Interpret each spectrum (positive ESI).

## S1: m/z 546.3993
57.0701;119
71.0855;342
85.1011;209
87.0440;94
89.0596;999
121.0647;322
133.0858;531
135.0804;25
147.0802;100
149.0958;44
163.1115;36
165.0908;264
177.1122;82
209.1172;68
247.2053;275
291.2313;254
Likely formula C29H52O8 ([M+NH4]+, ion C29H56NO8+). Observed at 633 s.
Structure candidates for C29H52O8 [M+NH4]+, most likely first: 49% CCCCCCCCCc1ccc(OCCOCCOCCOCCOCCOCCOCCO)cc1; 6% CCCCCCC(C)(C)c1ccc(OCCOCCOCCOCCOCCOCCOCCO)cc1; 5% CCC(C)CCC(CC)c1ccc(OCCOCCOCCOCCOCCOCCOCCO)cc1; 3% CC(C)CCCCCCc1ccc(OCCOCCOCCOCCOCCOCCOCCO)cc1; 37% something else
Assigned peaks: 57.0701 C4H9+; 71.0855 C5H11+; 85.1011 C6H13+; 87.0440 C4H7O2+; 121.0647 C8H9O+; 147.0802 C10H11O+; 149.0958 C10H13O+; 165.0908 C10H13O2+; 209.1172 C12H17O3+; 247.2053 C17H27O+; 291.2313 C19H31O2+

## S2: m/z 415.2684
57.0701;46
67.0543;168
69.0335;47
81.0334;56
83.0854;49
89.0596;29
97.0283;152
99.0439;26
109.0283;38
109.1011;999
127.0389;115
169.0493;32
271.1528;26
The ion is C22H39O7+. Observed at 645 s.
Assigned peaks: 57.0701 C4H9+; 67.0543 C5H7+; 69.0335 C4H5O+; 81.0334 C5H5O+; 83.0854 C6H11+; 97.0283 C5H5O2+; 109.1011 C8H13+; 127.0389 C6H7O3+

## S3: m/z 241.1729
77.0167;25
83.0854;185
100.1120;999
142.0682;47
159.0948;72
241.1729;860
Level 2: N,N'-Dicyclohexylthiourea | C13H24N2S | [M+H]+ | S=C(NC1CCCCC1)NC1CCCCC1. Observed at 618 s.
Assigned peaks: 83.0854 C6H11+ (piece *C1CCCCC1); 100.1120 C6H14N+ (piece *NC1CCCCC1); 142.0682 C7H12NS+ (piece *C(=S)NC1CCCCC1); 159.0948 C7H15N2S+ (piece *NC(=S)NC1CCCCC1); 241.1729 C13H25N2S+ precursor

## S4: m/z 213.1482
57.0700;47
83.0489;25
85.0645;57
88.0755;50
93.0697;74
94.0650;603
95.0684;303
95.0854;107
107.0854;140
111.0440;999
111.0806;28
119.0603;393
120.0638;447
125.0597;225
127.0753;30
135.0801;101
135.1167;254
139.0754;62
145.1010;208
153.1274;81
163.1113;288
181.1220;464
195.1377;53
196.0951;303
Likely formula C12H20O3 ([M+H]+, ion C12H21O3+). Observed at 626 s.
Structure candidates for C12H20O3 [M+H]+, most likely first: 6% 3-hexylidene-4-methoxy-5-methyloxolan-2-one, CCCCCC=C1C(=O)OC(C)C1OC; 4% 3-hexan-2-yl-4-(methoxymethyl)-2H-furan-5-one, CCCCC(C)C1=C(COC)C(=O)OC1; 4% 5-methoxy-3,4-dimethyl-5-pentylfuran-2-one, CCCCCC1(OC)OC(=O)C(C)=C1C; 86% something else
Assigned peaks: 57.0700 C4H9+ loss of C8H12O3; 85.0645 C5H9O+ loss of C7H12O2; 93.0697 C7H9+ loss of C5H12O3; 95.0854 C7H11+ loss of C5H10O3; 107.0854 C8H11+ loss of C4H10O3; 111.0440 C6H7O2+ loss of C6H14O; 125.0597 C7H9O2+ loss of C5H12O; 135.0801 C9H11O+ loss of C3H10O2; 135.1167 C10H15+ loss of C2H6O3; 139.0754 C8H11O2+ loss of C4H10O; 145.1010 C11H13+ loss of CH8O3; 153.1274 C10H17O+ loss of C2H4O2; 163.1113 C11H15O+ loss of CH6O2; 181.1220 C11H17O2+ loss of CH4O; 195.1377 C12H19O2+ loss of H2O

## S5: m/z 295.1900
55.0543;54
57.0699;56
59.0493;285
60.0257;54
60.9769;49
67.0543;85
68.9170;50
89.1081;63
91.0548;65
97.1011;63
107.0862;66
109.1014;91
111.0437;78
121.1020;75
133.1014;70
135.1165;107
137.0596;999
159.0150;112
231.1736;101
Likely formula C17H26O4 ([M+H]+, ion C17H27O4+). Observed at 628 s.
Structure candidates for C17H26O4 [M+H]+, most likely first: 30% 6-Gingerol, CCCCCC(O)CC(=O)CCc1ccc(O)c(OC)c1; 8% Nordihydrocapsiate, COc1cc(COC(=O)CCCCCC(C)C)ccc1O; 6% (4-hydroxy-3-methoxyphenyl)methyl nonanoate, CCCCCCCCC(=O)OCc1ccc(O)c(OC)c1; 3% 10-(4-hydroxy-3-methoxyphenyl)decanoic acid, COc1cc(CCCCCCCCCC(=O)O)ccc1O; 53% something else
Assigned peaks: 55.0543 C4H7+; 57.0699 C4H9+; 59.0493 C3H7O+; 67.0543 C5H7+; 91.0548 C7H7+; 97.1011 C7H13+ loss of C10H14O4; 107.0862 C8H11+ loss of C9H16O4; 109.1014 C8H13+ loss of C9H14O4; 111.0437 C6H7O2+ loss of C11H20O2; 121.1020 C9H13+ loss of C8H14O4; 133.1014 C10H13+ loss of C7H14O4; 135.1165 C10H15+ loss of C7H12O4; 137.0596 C8H9O2+ loss of C9H18O2; 231.1736 C16H23O+ loss of CH2O2 + H2O

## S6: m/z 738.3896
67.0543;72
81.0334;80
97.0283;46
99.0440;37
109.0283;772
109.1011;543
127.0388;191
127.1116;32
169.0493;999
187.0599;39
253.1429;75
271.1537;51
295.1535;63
Likely formula C34H56O16 ([M+NH4]+, ion C34H60NO16+). Class: Saccharolipids. Observed at 644 s.
Assigned peaks: 67.0543 C5H7+; 81.0334 C5H5O+; 97.0283 C5H5O2+; 109.0283 C6H5O2+; 109.1011 C8H13+; 127.0388 C6H7O3+; 169.0493 C8H9O4+; 253.1429 C14H21O4+; 271.1537 C14H23O5+; 295.1535 C16H23O5+

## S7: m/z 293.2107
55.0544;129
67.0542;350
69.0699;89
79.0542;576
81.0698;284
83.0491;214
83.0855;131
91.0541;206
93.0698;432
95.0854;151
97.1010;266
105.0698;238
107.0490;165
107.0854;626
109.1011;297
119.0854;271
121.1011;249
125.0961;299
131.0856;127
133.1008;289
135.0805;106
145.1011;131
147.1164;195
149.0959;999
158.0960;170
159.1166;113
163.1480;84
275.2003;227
The ion is C18H29O3+. May be an in-source fragment. Observed at 640 s.
Assigned peaks: 55.0544 C4H7+; 67.0542 C5H7+; 69.0699 C5H9+; 79.0542 C6H7+; 81.0698 C6H9+; 83.0491 C5H7O+; 83.0855 C6H11+; 91.0541 C7H7+; 93.0698 C7H9+; 95.0854 C7H11+ loss of C11H18O3; 97.1010 C7H13+ loss of C11H16O3; 105.0698 C8H9+ loss of C10H20O3; 107.0490 C7H7O+ loss of C11H22O2; 107.0854 C8H11+ loss of C10H18O3; 109.1011 C8H13+ loss of C10H16O3; 119.0854 C9H11+ loss of C9H18O3; 121.1011 C9H13+ loss of C9H16O3; 125.0961 C8H13O+ loss of C10H16O2; 131.0856 C10H11+ loss of C8H18O3; 133.1008 C10H13+ loss of C8H16O3; 135.0805 C9H11O+ loss of C9H18O2; 145.1011 C11H13+ loss of C7H16O3; 147.1164 C11H15+ loss of C7H14O3; 149.0959 C10H13O+ loss of C8H16O2; 159.1166 C12H15+ loss of C6H14O3; 163.1480 C12H19+ loss of C6H10O3; 275.2003 C18H27O2+ loss of H2O

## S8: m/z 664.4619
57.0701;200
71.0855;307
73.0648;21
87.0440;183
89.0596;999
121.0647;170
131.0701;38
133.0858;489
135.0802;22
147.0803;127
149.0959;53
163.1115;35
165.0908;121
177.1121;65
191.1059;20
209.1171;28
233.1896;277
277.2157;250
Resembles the [M+NH4]+ spectrum of Nonoxynol-9 (CCCCCCCCCc1ccc(OCCOCCOCCOCCOCCOCCOCCOCCOCCO)cc1, m/z 634.4525); the precursor differs by +CH2O. So [M+NH4]+ of C34H62O11. The scaffold is a hypothesis. Observed at 652 s.
Assigned peaks: 57.0701 C4H9+; 71.0855 C5H11+; 87.0440 C4H7O2+; 89.0596 C4H9O2+; 121.0647 C8H9O+; 131.0701 C6H11O3+; 133.0858 C6H13O3+; 135.0802 C9H11O+; 147.0803 C10H11O+; 149.0959 C10H13O+; 163.1115 C11H15O+; 165.0908 C10H13O2+; 177.1121 C8H17O4+; 191.1059 C12H15O2+; 209.1171 C12H17O3+; 277.2157 C18H29O2+

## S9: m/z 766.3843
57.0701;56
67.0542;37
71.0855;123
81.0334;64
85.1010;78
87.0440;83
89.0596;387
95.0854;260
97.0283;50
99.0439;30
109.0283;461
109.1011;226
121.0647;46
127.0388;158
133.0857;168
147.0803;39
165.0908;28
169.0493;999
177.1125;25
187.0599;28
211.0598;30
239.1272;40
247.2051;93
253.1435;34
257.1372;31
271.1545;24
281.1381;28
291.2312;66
Likely formula C35H56O17 ([M+NH4]+, ion C35H60NO17+). Observed at 651 s.
Assigned peaks: 57.0701 C4H9+; 71.0855 C5H11+; 81.0334 C5H5O+; 85.1010 C6H13+; 87.0440 C4H7O2+; 89.0596 C4H9O2+; 95.0854 C7H11+; 97.0283 C5H5O2+; 109.0283 C6H5O2+; 109.1011 C8H13+; 121.0647 C8H9O+; 127.0388 C6H7O3+; 133.0857 C6H13O3+; 169.0493 C8H9O4+; 239.1272 C13H19O4+; 247.2051 C17H27O+; 291.2312 C19H31O2+

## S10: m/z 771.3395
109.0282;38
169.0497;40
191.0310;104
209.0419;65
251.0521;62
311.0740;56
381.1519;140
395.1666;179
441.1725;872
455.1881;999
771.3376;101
Likely formula C35H56O17 ([M+Na]+, ion C35H56NaO17+). Observed at 651 s.
Assigned peaks: 191.0310 C8H8NaO4+; 209.0419 C8H10NaO5+; 251.0521 C10H12NaO6+; 311.0740 C12H16NaO8+; 381.1519 C17H26NaO8+; 395.1666 C18H28NaO8+; 441.1725 C19H30NaO10+; 455.1881 C20H32NaO10+; 771.3376 C35H56NaO17+ precursor

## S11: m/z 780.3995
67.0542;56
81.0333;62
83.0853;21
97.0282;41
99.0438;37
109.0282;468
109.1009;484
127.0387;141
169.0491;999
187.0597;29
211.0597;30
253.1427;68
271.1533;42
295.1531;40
Likely formula C36H58O17 ([M+NH4]+, ion C36H62NO17+). Observed at 656 s.
Assigned peaks: 67.0542 C5H7+; 81.0333 C5H5O+; 97.0282 C5H5O2+; 109.0282 C6H5O2+; 109.1009 C8H13+; 127.0387 C6H7O3+; 169.0491 C8H9O4+; 253.1427 C14H21O4+; 271.1533 C14H23O5+; 295.1531 C16H23O5+

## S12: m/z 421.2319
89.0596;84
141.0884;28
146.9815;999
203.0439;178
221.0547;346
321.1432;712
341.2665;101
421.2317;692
Likely formula C18H39O7P ([M+Na]+, ion C18H39NaO7P+). Observed at 651 s.
Structure candidates for C18H39O7P [M+Na]+, most likely first: 17% Tri(butoxyethyl)phosphate, CCCCOCCOP(=O)(OCCOCCCC)OCCOCCCC; 83% something else
Assigned peaks: 89.0596 C4H9O2+; 146.9815 C2H5NaO4P+; 203.0439 C6H13NaO4P+; 221.0547 C6H15NaO5P+; 321.1432 C12H27NaO6P+ loss of C6H12O; 341.2665 C18H38NaO4+ loss of HPO3; 421.2317 C18H39NaO7P+ precursor

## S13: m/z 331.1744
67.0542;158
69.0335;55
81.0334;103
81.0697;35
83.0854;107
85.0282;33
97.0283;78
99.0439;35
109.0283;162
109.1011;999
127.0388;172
The ion is C16H27O7+. Observed at 618 s.
Assigned peaks: 67.0542 C5H7+; 69.0335 C4H5O+; 81.0334 C5H5O+; 83.0854 C6H11+; 97.0283 C5H5O2+; 109.0283 C6H5O2+; 109.1011 C8H13+; 127.0388 C6H7O3+

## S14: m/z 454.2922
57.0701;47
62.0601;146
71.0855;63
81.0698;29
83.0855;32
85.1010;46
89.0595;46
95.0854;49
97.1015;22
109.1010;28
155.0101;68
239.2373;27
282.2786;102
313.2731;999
[M+H]+ of LPE 16:0, C21H44NO7P (rule-based lipid annotation). Observed at 639 s.
Assigned peaks: 57.0701 C4H9+; 62.0601 C2H8NO+; 71.0855 C5H11+; 85.1010 C6H13+; 89.0595 C4H9O2+; 95.0854 C7H11+; 155.0101 C3H8O5P+; 282.2786 C18H36NO+ loss of C3H9O6P; 313.2731 C19H37O3+ loss of C2H8NO4P

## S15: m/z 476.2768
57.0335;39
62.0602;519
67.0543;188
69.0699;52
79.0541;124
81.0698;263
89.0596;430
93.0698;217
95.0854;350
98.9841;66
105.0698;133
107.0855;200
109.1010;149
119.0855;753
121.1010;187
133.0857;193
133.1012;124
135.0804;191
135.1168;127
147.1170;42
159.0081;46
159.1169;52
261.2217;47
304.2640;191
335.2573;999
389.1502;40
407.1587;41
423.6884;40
[M+H]+ of LPE 18:3, C23H42NO7P (rule-based lipid annotation). Observed at 603 s.
Assigned peaks: 62.0602 C2H8NO+; 67.0543 C5H7+; 69.0699 C5H9+; 79.0541 C6H7+; 81.0698 C6H9+; 89.0596 C4H9O2+; 93.0698 C7H9+; 95.0854 C7H11+; 98.9841 H4O4P+; 105.0698 C8H9+; 107.0855 C8H11+; 109.1010 C8H13+; 119.0855 C9H11+; 121.1010 C9H13+; 133.0857 C6H13O3+; 133.1012 C10H13+; 135.0804 C9H11O+; 135.1168 C10H15+; 147.1170 C11H15+; 159.1169 C12H15+; 261.2217 C18H29O+; 304.2640 C20H34NO+ loss of C3H9O6P; 335.2573 C21H35O3+ loss of C2H8NO4P

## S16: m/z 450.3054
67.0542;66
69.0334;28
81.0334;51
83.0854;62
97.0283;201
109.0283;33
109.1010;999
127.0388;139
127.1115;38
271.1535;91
Likely formula C22H40O8 ([M+NH4]+, ion C22H44NO8+). Observed at 643 s.
Assigned peaks: 67.0542 C5H7+; 81.0334 C5H5O+; 83.0854 C6H11+; 97.0283 C5H5O2+; 109.1010 C8H13+; 127.0388 C6H7O3+

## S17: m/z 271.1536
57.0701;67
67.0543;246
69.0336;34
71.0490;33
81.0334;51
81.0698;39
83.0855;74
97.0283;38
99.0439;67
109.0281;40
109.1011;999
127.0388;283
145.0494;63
The ion is C14H23O5+. Observed at 620 s.
Assigned peaks: 57.0701 C4H9+; 67.0543 C5H7+; 81.0334 C5H5O+ loss of C9H18O4; 83.0855 C6H11+ loss of C8H12O5; 99.0439 C5H7O2+ loss of C9H16O3; 109.1011 C8H13+ loss of C6H10O5; 127.0388 C6H7O3+ loss of C8H16O2; 145.0494 C6H9O4+ loss of C8H14O

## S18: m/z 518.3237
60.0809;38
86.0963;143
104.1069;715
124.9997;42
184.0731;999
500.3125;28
Level 3: LPC 18:3 | C26H48NO7P | [M+H]+. Observed at 607 s.
Assigned peaks: 86.0963 C5H12N+; 104.1069 C5H14NO+; 124.9997 C2H6O4P+; 184.0731 C5H15NO4P+

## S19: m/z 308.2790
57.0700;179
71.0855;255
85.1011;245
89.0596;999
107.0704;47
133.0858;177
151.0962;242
Likely formula C16H34O4 ([M+NH4]+, ion C16H38NO4+). Observed at 649 s.
Structure candidates for C16H34O4 [M+NH4]+, most likely first: 49% 2-[2-(2-decoxyethoxy)ethoxy]ethanol, CCCCCCCCCCOCCOCCOCCO; 14% 2-[2-[2-(8-methylnonoxy)ethoxy]ethoxy]ethanol, CC(C)CCCCCCCOCCOCCOCCO; 6% 2-[2-[2-(3-methylnonoxy)ethoxy]ethoxy]ethanol, CCCCCCC(C)CCOCCOCCOCCO; 4% 2-[2-[2-(7-methylnonoxy)ethoxy]ethoxy]ethanol, CCC(C)CCCCCCOCCOCCOCCO; 27% something else
Assigned peaks: 57.0700 C4H9+; 71.0855 C5H11+; 85.1011 C6H13+; 107.0704 C4H11O3+; 151.0962 C6H15O4+ loss of C10H23N

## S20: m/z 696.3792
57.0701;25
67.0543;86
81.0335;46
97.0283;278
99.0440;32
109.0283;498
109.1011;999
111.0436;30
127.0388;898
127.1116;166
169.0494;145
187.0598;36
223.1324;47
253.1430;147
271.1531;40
Likely formula C32H54O15 ([M+NH4]+, ion C32H58NO15+). Class: Saccharolipids. Observed at 635 s.
Structure candidates for C32H54O15 [M+NH4]+, most likely first: 8% CCC(C)CCCC(=O)OC1C(COC(C)=O)OC(OCC2(O)OC(CO)C(OC(C)=O)C2OC(=O)CCCC(C)CC)C(O)C1O; 5% CC(=O)OCC1OC(OCC2(O)OC(CO)C(OC(C)=O)C2OC(=O)CCCCC(C)C)C(O)C(O)C1OC(=O)CCCCC(C)C; 87% something else
Assigned peaks: 67.0543 C5H7+; 81.0335 C5H5O+; 97.0283 C5H5O2+; 109.0283 C6H5O2+; 109.1011 C8H13+; 127.0388 C6H7O3+; 127.1116 C8H15O+; 169.0494 C8H9O4+; 223.1324 C13H19O3+; 253.1430 C14H21O4+; 271.1531 C14H23O5+

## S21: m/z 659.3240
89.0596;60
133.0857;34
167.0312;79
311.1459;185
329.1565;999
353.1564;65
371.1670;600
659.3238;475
Likely formula C30H52O14 ([M+Na]+, ion C30H52NaO14+). Observed at 630 s.
Assigned peaks: 89.0596 C4H9O2+; 167.0312 C6H8NaO4+; 311.1459 C14H24NaO6+; 329.1565 C14H26NaO7+; 353.1564 C16H26NaO7+; 371.1670 C16H28NaO8+; 659.3238 C30H52NaO14+ precursor

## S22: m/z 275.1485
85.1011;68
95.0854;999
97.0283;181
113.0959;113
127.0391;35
The ion is C13H23O6+. Observed at 595 s.
Assigned peaks: 85.1011 C6H13+ loss of C7H10O6; 95.0854 C7H11+ loss of C6H12O6; 97.0283 C5H5O2+ loss of C8H18O4; 113.0959 C7H13O+ loss of C6H10O5

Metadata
Organism or sample type: Nicotiana benthamiana
Acquired on: Q Exactive
Genotype: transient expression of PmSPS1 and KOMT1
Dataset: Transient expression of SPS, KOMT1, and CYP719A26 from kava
